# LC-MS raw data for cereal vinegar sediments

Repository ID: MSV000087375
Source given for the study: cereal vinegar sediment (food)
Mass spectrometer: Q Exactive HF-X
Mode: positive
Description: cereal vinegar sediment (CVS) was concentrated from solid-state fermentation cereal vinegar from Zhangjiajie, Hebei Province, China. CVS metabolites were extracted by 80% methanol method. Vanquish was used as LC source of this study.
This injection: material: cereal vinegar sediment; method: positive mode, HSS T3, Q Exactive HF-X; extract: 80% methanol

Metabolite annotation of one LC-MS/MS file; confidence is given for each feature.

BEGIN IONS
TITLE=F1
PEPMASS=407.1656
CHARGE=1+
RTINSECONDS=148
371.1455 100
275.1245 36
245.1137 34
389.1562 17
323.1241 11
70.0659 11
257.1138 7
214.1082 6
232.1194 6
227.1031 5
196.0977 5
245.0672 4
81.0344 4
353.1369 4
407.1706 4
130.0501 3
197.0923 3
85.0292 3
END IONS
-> Likely formula C16H26N2O10 ([M+H]+, ion C16H27N2O10+). (p = 0.75).
Peak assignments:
70.0659 C4H8N+
81.0344 C5H5O+
196.0977 C10H14NO3+
214.1082 C10H16NO4+
227.1031 C10H15N2O4+
232.1194 C10H18NO5+
245.0672 C10H13O7+
245.1137 C10H17N2O5+
257.1138 C11H17N2O5+
275.1245 C11H19N2O6+
353.1369 C16H21N2O7+
371.1455 C16H23N2O8+
389.1562 C16H25N2O9+
407.1706 C16H27N2O10+ (precursor)

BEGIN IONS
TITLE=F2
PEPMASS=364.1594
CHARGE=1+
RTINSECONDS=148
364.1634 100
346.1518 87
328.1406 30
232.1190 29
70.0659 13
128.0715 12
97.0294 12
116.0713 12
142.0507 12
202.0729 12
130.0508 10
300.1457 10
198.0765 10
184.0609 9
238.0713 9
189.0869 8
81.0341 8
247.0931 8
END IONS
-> Formula only (level 4): C15H25NO9, [M+H]+.
Peak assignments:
70.0659 C4H8N+
81.0341 C5H5O+
97.0294 C5H5O2+
116.0713 C5H10NO2+
128.0715 C6H10NO2+
130.0508 C5H8NO3+
142.0507 C6H8NO3+
184.0609 C8H10NO4+
198.0765 C9H12NO4+
202.0729 C8H12NO5+
232.1190 C10H18NO5+
300.1457 C14H22NO6+
328.1406 C15H22NO7+
346.1518 C15H24NO8+
364.1634 C15H26NO9+ (precursor)

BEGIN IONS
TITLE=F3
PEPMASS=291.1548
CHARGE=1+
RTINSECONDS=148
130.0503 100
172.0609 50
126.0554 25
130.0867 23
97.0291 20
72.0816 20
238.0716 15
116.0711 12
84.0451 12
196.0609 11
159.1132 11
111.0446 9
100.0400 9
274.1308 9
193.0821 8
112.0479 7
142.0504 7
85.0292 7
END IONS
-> Composition C12H23N2O6+; not identified further. Likely class: Carboxylic acids and derivatives. (p = 0.97).
Peak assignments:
72.0816 C4H10N+
84.0451 C4H6NO+
85.0292 C4H5O2+
97.0291 C5H5O2+
100.0400 C4H6NO2+
111.0446 C6H7O2+
116.0711 C5H10NO2+
126.0554 C6H8NO2+
130.0503 C5H8NO3+
130.0867 C6H12NO2+
142.0504 C6H8NO3+
159.1132 C7H15N2O2+
172.0609 C7H10NO4+
193.0821 C6H13N2O5+
196.0609 C9H10NO4+
274.1308 C12H20NO6+

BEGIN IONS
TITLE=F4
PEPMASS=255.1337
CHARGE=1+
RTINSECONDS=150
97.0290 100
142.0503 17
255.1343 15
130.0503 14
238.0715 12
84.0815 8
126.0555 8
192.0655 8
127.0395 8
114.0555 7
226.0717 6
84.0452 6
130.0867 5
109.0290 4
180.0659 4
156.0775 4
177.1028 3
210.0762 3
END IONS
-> Composition C12H19N2O4+; not identified further. (p = 0.97).
Peak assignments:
84.0452 C4H6NO+
84.0815 C5H10N+
97.0290 C5H5O2+
109.0290 C6H5O2+
114.0555 C5H8NO2+
126.0555 C6H8NO2+
127.0395 C6H7O3+
130.0503 C5H8NO3+
130.0867 C6H12NO2+
142.0503 C6H8NO3+
192.0655 C10H10NO3+
255.1343 C12H19N2O4+ (precursor)

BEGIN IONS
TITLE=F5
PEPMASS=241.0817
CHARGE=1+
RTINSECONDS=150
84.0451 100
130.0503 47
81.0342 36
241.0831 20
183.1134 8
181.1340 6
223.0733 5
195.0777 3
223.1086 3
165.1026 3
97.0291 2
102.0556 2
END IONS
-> Composition C10H13N2O5+; not identified further. Likely class: Carboxylic acids and derivatives. (p = 0.99).
Peak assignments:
81.0342 C5H5O+
84.0451 C4H6NO+
130.0503 C5H8NO3+
223.0733 C10H11N2O4+
241.0831 C10H13N2O5+ (precursor)

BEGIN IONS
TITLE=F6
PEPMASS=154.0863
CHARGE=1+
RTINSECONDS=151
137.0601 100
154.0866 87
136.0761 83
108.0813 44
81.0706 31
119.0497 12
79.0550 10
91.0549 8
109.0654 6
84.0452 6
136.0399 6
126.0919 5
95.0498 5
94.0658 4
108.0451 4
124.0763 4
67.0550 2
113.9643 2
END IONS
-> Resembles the [M+H]+ spectrum of Terrein (CC=CC1=CC(=O)C(O)C1O, m/z 155.0703); the precursor differs by +HN -O. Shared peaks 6, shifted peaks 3. Ion C8H12NO2+, neutral C8H11NO2. The formula is firmer than the structure.
Peak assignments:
79.0550 C6H7+
81.0706 C6H9+
91.0549 C7H7+
94.0658 C6H8N+
95.0498 C6H7O+
108.0813 C7H10N+
109.0654 C7H9O+
119.0497 C8H7O+
126.0919 C7H12NO+
136.0761 C8H10NO+
137.0601 C8H9O2+
154.0866 C8H12NO2+ (precursor)

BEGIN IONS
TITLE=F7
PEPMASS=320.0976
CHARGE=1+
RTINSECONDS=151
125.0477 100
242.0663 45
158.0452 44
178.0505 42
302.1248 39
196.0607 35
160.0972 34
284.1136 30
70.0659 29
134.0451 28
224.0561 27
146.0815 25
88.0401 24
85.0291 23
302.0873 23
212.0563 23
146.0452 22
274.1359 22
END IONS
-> Best ion formula, uncertain: C12H18NO9+. (p = 0.84).
Peak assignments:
70.0659 C4H8N+
85.0291 C4H5O2+
88.0401 C3H6NO2+
125.0477 C6H7NO2+•
134.0451 C4H8NO4+
146.0452 C5H8NO4+
146.0815 C6H12NO3+
158.0452 C6H8NO4+
160.0972 C7H14NO3+
178.0505 C9H8NO3+
196.0607 C9H10NO4+
212.0563 C9H10NO5+
224.0561 C10H10NO5+
242.0663 C10H12NO6+

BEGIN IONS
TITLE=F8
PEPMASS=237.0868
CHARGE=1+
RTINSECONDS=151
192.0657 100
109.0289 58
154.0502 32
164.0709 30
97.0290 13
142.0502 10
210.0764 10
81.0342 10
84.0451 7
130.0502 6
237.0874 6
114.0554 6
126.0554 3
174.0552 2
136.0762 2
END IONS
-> Composition C11H13N2O4+; not identified further. (p = 1.00).
Peak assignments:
81.0342 C5H5O+
84.0451 C4H6NO+
97.0290 C5H5O2+
109.0289 C6H5O2+
114.0554 C5H8NO2+
130.0502 C5H8NO3+
142.0502 C6H8NO3+
154.0502 C7H8NO3+
164.0709 C9H10NO2+
192.0657 C10H10NO3+
210.0764 C10H12NO4+
237.0874 C11H13N2O4+ (precursor)

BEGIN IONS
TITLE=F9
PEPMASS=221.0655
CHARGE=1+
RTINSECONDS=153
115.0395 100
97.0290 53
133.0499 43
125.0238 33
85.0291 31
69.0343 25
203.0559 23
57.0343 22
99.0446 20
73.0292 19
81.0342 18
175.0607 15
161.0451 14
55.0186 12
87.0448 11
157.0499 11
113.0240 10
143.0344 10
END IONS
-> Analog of Glucono-1,5-lactone (O=C1OC(CO)C(O)C(O)C1O); mass difference +42.0106, +C2H2O. 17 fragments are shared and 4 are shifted. Formula C8H12O7, [M+H]+. The formula is firmer than the structure.
Peak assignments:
55.0186 C3H3O+
57.0343 C3H5O+
69.0343 C4H5O+
73.0292 C3H5O2+
81.0342 C5H5O+
85.0291 C4H5O2+
87.0448 C4H7O2+
97.0290 C5H5O2+
99.0446 C5H7O2+
113.0240 C5H5O3+
115.0395 C5H7O3+
125.0238 C6H5O3+
133.0499 C5H9O4+
143.0344 C6H7O4+
157.0499 C7H9O4+
175.0607 C7H11O5+

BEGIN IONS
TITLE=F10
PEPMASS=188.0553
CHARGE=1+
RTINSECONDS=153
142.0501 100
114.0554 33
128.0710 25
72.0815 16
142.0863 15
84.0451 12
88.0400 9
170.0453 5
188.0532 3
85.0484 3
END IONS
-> Composition C7H10NO5+; not identified further. (p = 0.99).
Peak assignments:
72.0815 C4H10N+
84.0451 C4H6NO+
88.0400 C3H6NO2+
114.0554 C5H8NO2+
142.0501 C6H8NO3+
170.0453 C7H8NO4+

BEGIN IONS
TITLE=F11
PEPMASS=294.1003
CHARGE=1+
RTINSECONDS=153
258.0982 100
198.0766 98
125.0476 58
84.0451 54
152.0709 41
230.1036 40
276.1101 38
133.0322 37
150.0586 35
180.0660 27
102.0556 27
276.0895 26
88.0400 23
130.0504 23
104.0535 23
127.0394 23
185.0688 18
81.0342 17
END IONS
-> Best ion formula, uncertain: C11H20NO6S+. (p = 0.51).
Peak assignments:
81.0342 C5H5O+
84.0451 C4H6NO+
88.0400 C3H6NO2+
102.0556 C4H8NO2+
104.0535 C4H10NS+
125.0476 C6H7NO2+•
127.0394 C6H7O3+
130.0504 C5H8NO3+
133.0322 C5H9O2S+
150.0586 C5H12NO2S+
152.0709 C8H10NO2+
180.0660 C9H10NO3+
185.0688 C8H11NO4+•
198.0766 C9H12NO4+
230.1036 C10H16NO5+
258.0982 C11H16NO6+

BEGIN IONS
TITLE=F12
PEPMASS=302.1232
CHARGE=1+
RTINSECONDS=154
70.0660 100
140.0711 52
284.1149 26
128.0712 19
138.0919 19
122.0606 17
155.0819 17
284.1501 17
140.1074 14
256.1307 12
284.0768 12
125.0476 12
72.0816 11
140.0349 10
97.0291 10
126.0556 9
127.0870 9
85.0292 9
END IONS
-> Not annotated.
